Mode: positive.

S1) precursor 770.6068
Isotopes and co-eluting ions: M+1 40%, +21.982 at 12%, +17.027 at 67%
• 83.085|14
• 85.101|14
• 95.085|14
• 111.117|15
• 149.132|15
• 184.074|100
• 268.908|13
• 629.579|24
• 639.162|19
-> [M+H]+ of PC O-36:3, C44H84NO7P (rule-based lipid annotation). RT = 16.7 min CE 30.
Peaks:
83.085 C6H11+
85.101 C6H13+
95.085 C7H11+
111.117 C8H15+
149.132 C11H17+
184.074 C5H15NO4P+

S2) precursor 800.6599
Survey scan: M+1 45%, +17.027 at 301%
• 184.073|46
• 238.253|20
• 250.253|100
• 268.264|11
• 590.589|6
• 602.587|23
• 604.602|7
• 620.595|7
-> Unassigned. RT = 16.8 min CE 30.

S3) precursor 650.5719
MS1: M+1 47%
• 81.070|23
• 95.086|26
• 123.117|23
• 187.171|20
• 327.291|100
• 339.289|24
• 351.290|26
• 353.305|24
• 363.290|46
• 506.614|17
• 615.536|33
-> The ion is C40H76NO5+. Likely class: Glycerolipids. Confidence 0.99. RT = 16.8 min CE 30.
Peaks:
81.070 C6H9+
95.086 C7H11+
123.117 C9H15+
327.291 C23H37N+•
339.289 C21H39O3+
353.305 C22H41O3+

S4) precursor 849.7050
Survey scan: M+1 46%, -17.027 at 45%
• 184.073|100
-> The ion is C47H98N2O8P+. Confidence 0.95. RT = 16.8 min CE 30.
Peaks:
184.073 C5H15NO4P+

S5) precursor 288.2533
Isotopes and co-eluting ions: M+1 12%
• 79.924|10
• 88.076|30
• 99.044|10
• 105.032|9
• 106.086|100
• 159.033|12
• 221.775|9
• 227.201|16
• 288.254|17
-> Lauryl diethanolamide, CCCCCCCCCCCC(=O)N(CCO)CCO or a close isomer (C16H33NO3, [M+H]+). Likely class: Fatty Acyls. Confidence 0.96. RT = 16.8 min CE 30.
Peaks:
88.076 C4H10NO+
99.044 C5H7O2+
106.086 C4H12NO2+
288.254 C16H34NO3+ (precursor)
Candidates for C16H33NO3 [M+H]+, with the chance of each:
Lauryl diethanolamide, CCCCCCCCCCCC(=O)N(CCO)CCO: 0.15
none of these: 0.85

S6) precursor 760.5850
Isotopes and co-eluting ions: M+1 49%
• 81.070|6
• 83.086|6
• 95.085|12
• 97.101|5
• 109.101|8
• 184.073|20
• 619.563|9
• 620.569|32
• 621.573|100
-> The ion is C42H83NO8P+. Likely class: Glycerophospholipids. Confidence 0.92. RT = 16.8 min CE 30.
Peaks:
81.070 C6H9+
83.086 C6H11+
95.085 C7H11+
97.101 C7H13+
109.101 C8H13+
184.073 C5H15NO4P+

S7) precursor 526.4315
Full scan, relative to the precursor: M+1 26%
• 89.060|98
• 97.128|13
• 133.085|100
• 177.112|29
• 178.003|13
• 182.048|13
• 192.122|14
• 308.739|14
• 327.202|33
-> Ion C27H60NO8+, likely [M+NH4]+ of C27H56O8; structure open. Likely class: Organooxygen compounds. Confidence 0.96. RT = 16.8 min CE 30.
Candidates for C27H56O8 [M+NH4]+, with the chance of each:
CCCCCCCCCCCCCOCCOCCOCCOCCOCCOCCOCCO: 0.19
CCCCCCCCCCCC(C)OCCOCCOCCOCCOCCOCCOCCO (in silico): 0.10
none of these: 0.71

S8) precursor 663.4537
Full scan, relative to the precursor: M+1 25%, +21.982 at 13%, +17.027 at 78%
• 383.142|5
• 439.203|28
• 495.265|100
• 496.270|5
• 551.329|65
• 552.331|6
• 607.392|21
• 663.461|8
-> Level 2: Tris(2,4-di-tert-butylphenyl)phosphate | C42H63O4P | [M+H]+ | CC(C)(C)c1ccc(OP(=O)(Oc2ccc(C(C)(C)C)cc2C(C)(C)C)Oc2ccc(C(C)(C)C)cc2C(C)(C)C)c(C(C)(C)C)c1. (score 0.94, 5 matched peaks). RT = 16.8 min CE 30.
Peaks:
439.203 C26H32O4P+
495.265 C30H40O4P+
551.329 C34H48O4P+

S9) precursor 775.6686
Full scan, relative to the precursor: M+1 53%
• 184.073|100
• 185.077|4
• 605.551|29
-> sphingomyelin; SM 39:0;O2; C44H91N2O6P; [M+H]+. RT = 16.8 min CE 30.
Peaks:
184.073 C5H15NO4P+

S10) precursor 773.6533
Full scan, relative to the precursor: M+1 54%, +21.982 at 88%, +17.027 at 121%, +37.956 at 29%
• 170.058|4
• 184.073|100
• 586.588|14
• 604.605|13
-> Lipid: SM 39:1;O2 (C44H89N2O6P, [M+H]+). Sum composition; the individual chains are not resolved. RT = 16.8 min CE 30.
Peaks:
170.058 C4H13NO4P+
184.073 C5H15NO4P+

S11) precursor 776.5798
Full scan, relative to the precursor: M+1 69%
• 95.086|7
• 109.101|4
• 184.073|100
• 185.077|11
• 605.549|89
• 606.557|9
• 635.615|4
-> [M+H]+ of PS O-36:1, C42H82NO9P. Confidence 0.96. RT = 16.8 min CE 30.
Peaks:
95.086 C7H11+
109.101 C8H13+
184.073 C5H15NO4P+
605.549 C39H73O4+
606.557 C35H77NO4P+

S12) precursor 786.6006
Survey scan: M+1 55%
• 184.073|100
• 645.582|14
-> The ion is C44H85NO8P+. Likely class: Glycerophospholipids. Confidence 1.00. RT = 16.8 min CE 30.
Peaks:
184.073 C5H15NO4P+
645.582 C42H77O4+

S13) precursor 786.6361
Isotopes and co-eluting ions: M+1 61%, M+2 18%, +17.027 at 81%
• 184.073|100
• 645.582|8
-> Ion C45H89NO7P+, likely [M+H]+ of C45H88NO7P; structure open. Likely class: Glycerophospholipids. Confidence 0.91. RT = 16.8 min CE 30.
Peaks:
184.073 C5H15NO4P+
645.582 C42H77O4+

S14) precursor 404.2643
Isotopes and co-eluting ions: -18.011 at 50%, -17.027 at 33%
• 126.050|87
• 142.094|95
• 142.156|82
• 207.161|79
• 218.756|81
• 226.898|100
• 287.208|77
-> No confident match or formula. RT = 16.8 min CE 30.

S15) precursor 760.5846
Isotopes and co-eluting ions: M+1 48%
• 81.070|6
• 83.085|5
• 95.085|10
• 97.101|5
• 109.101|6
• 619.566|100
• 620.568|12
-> phosphatidylethanolamine; PE 37:1; C42H82NO8P; [M+H]+. RT = 16.9 min CE 30.
Peaks:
81.070 C6H9+
83.085 C6H11+
95.085 C7H11+
97.101 C7H13+
109.101 C8H13+
619.566 C40H75O4+

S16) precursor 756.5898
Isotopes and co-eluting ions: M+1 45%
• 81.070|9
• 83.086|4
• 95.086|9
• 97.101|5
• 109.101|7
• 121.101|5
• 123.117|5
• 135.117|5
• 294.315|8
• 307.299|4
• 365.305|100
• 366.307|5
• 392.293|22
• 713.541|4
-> The ion is C43H83NO7P+. Confidence 1.00. RT = 16.9 min CE 30.
Peaks:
81.070 C6H9+
83.086 C6H11+
95.086 C7H11+
97.101 C7H13+
109.101 C8H13+
121.101 C9H13+
123.117 C9H15+
135.117 C10H15+
294.315 C20H40N+
307.299 C21H39O+
365.305 C23H41O3+
392.293 C20H43NO4P+

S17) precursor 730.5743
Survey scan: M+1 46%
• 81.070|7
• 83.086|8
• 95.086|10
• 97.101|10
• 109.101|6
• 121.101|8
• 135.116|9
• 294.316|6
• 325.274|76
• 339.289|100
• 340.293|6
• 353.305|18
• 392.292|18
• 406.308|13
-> The ion is C41H81NO7P+. Likely class: Glycerophospholipids. Confidence 1.00. RT = 16.9 min CE 30.
Peaks:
81.070 C6H9+
83.086 C6H11+
95.086 C7H11+
97.101 C7H13+
109.101 C8H13+
121.101 C9H13+
135.116 C10H15+
294.316 C20H40N+
325.274 C20H37O3+
339.289 C21H39O3+
353.305 C22H41O3+
392.292 C20H43NO4P+
406.308 C21H45NO4P+

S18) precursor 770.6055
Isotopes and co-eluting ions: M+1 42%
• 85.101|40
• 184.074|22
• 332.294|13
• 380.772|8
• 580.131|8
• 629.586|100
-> The ion is C44H85NO7P+. Likely class: Glycerophospholipids. Confidence 0.95. RT = 16.9 min CE 30.
Peaks:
85.101 C6H13+
184.074 C5H15NO4P+
332.294 C22H38NO+
629.586 C42H77O3+

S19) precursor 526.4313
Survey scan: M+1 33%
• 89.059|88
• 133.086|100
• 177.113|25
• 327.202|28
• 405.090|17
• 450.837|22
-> Ion C27H60NO8+, likely [M+NH4]+ of C27H56O8; structure open. Likely class: Organooxygen compounds. Confidence 0.97. RT = 16.9 min CE 30.
Peaks:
327.202 C14H31O8+
Candidates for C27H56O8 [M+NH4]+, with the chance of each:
CCCCCCCCCCCCCOCCOCCOCCOCCOCCOCCOCCO: 0.19
CCCCCCCCCCCC(C)OCCOCCOCCOCCOCCOCCOCCO (in silico): 0.10
none of these: 0.71

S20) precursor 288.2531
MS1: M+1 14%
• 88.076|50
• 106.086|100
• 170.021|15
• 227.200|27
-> Lauryl diethanolamide, CCCCCCCCCCCC(=O)N(CCO)CCO or a close isomer (C16H33NO3, [M+H]+). Likely class: Fatty Acyls. Confidence 0.99. RT = 16.9 min CE 30.
Peaks:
88.076 C4H10NO+
106.086 C4H12NO2+
227.200 C14H27O2+ loss of C2H7NO
Candidates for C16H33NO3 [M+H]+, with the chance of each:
Lauryl diethanolamide, CCCCCCCCCCCC(=O)N(CCO)CCO: 0.16
none of these: 0.84

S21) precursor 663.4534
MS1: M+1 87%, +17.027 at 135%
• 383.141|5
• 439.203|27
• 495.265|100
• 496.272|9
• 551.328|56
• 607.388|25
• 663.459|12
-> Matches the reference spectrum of Tris(2,4-di-tert-butylphenyl)phosphate. Formula C42H63O4P, ion [M+H]+, structure CC(C)(C)c1ccc(OP(=O)(Oc2ccc(C(C)(C)C)cc2C(C)(C)C)Oc2ccc(C(C)(C)C)cc2C(C)(C)C)c(C(C)(C)C)c1. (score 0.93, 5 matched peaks). RT = 16.9 min CE 30.
Peaks:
383.141 C22H24O4P+
439.203 C26H32O4P+
495.265 C30H40O4P+
551.328 C34H48O4P+
663.459 C42H64O4P+ (precursor)

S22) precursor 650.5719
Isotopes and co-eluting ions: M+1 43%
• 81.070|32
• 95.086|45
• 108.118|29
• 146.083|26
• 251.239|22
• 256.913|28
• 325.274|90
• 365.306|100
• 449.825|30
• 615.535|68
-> Fragments are those of a diacylglycerol. Mass fits DG 17:1_20:2, C40H72O5, as [M+NH4]+. RT = 16.9 min CE 30.
Peaks:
81.070 C6H9+
95.086 C7H11+
615.535 C40H71O4+ loss of H2O + NH3

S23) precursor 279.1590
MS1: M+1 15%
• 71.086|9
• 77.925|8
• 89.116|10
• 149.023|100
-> The ion is C16H23O4+. Likely class: Benzene and substituted derivatives. Confidence 1.00. RT = 16.9 min CE 30.
Peaks:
71.086 C5H11+
149.023 C8H5O3+
Candidates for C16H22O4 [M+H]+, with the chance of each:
MEHP, CCCCC(CC)COC(=O)c1ccccc1C(=O)O: 0.26
Octyl hydrogen phthalate, CCCCCCCCOC(=O)c1ccccc1C(=O)O: 0.06
Dibutyl phthalate, CCCCOC(=O)c1ccccc1C(=O)OCCCC: 0.04
Diisobutyl phthalate, CC(C)COC(=O)c1ccccc1C(=O)OCC(C)C: 0.04
none of these: 0.60

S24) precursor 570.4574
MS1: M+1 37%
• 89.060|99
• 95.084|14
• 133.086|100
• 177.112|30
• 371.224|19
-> Ion C29H64NO9+, likely [M+NH4]+ of C29H60O9; structure open. Likely class: Organooxygen compounds. Confidence 0.95. RT = 16.9 min CE 30.
Peaks:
89.060 C4H9O2+
133.086 C6H13O3+
177.112 C8H17O4+
Candidates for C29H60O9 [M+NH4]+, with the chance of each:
CCCCCCCCCCCC(C)OCCOCCOCCOCCOCCOCCOCCOCCO: 0.26
CCCCCCCCCCCCCOCCOCCOCCOCCOCCOCCOCCOCCO: 0.14
CCCCCCCCCCC(CC)OCCOCCOCCOCCOCCOCCOCCOCCO (in silico): 0.04
CCCCCCC(CCCCCC)OCCOCCOCCOCCOCCOCCOCCOCCO (in silico): 0.03
none of these: 0.53

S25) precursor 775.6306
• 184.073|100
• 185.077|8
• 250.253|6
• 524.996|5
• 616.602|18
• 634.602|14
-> Ion C43H88N2O7P+, likely [M+H]+ of C43H87N2O7P; structure open. Likely class: Organic phosphoric acids and derivatives. Confidence 0.94. RT = 16.9 min CE 30.
Peaks:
184.073 C5H15NO4P+
250.253 C17H32N+
616.602 C41H78NO2+

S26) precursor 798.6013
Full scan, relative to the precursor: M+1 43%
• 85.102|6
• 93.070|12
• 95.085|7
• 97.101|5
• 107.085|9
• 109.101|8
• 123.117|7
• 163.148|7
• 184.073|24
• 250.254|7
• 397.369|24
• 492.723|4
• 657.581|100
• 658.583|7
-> The ion is C45H85NO8P+. Confidence 1.00. RT = 16.9 min CE 30.
Peaks:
85.102 C6H13+
93.070 C7H9+
95.085 C7H11+
97.101 C7H13+
107.085 C8H11+
109.101 C8H13+
123.117 C9H15+
163.148 C12H19+
184.073 C5H15NO4P+
397.369 C28H47N+•
657.581 C43H77O4+

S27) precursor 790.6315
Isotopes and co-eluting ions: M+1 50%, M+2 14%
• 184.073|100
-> The ion is C44H89NO8P+. Likely class: Glycerophospholipids. Confidence 1.00. RT = 16.9 min CE 30.
Peaks:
184.073 C5H15NO4P+

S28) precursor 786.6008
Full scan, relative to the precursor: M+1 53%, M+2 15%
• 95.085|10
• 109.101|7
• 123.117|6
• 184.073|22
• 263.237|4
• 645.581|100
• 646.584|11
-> The ion is C44H85NO8P+. Confidence 1.00. RT = 16.9 min CE 30.
Peaks:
95.085 C7H11+
109.101 C8H13+
123.117 C9H15+
184.073 C5H15NO4P+
263.237 C18H31O+
645.581 C42H77O4+

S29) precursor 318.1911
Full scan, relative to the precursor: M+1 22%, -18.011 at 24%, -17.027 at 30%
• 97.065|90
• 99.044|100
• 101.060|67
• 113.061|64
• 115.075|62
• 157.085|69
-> Ion C15H28NO6+, likely [M+NH4]+ of C15H24O6; structure open. Confidence 0.91. RT = 16.9 min CE 30.
Peaks:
97.065 C6H9O+
99.044 C5H7O2+
101.060 C5H9O2+
115.075 C6H11O2+
157.085 C8H13O3+

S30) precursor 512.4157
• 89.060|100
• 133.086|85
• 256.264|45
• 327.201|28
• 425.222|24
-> The ion is C26H58NO8+. Likely class: Organooxygen compounds. Confidence 0.91. RT = 16.9 min CE 30.
Peaks:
89.060 C4H9O2+
133.086 C6H13O3+
256.264 C16H34NO+
327.201 C14H31O8+

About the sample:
Sample origin: Caenorhabditis elegans
Acquired on: Thermo Orbitrap ID-X Tribrid
Sample metadata: time: day 1 adult; method: positive mode lipidomics, C18; genotype: wild type; material: whole worms (day 1 adults); medium: NGM plates with OP50, 51 mM NaCl; sample source: C.Elegans tissue
Data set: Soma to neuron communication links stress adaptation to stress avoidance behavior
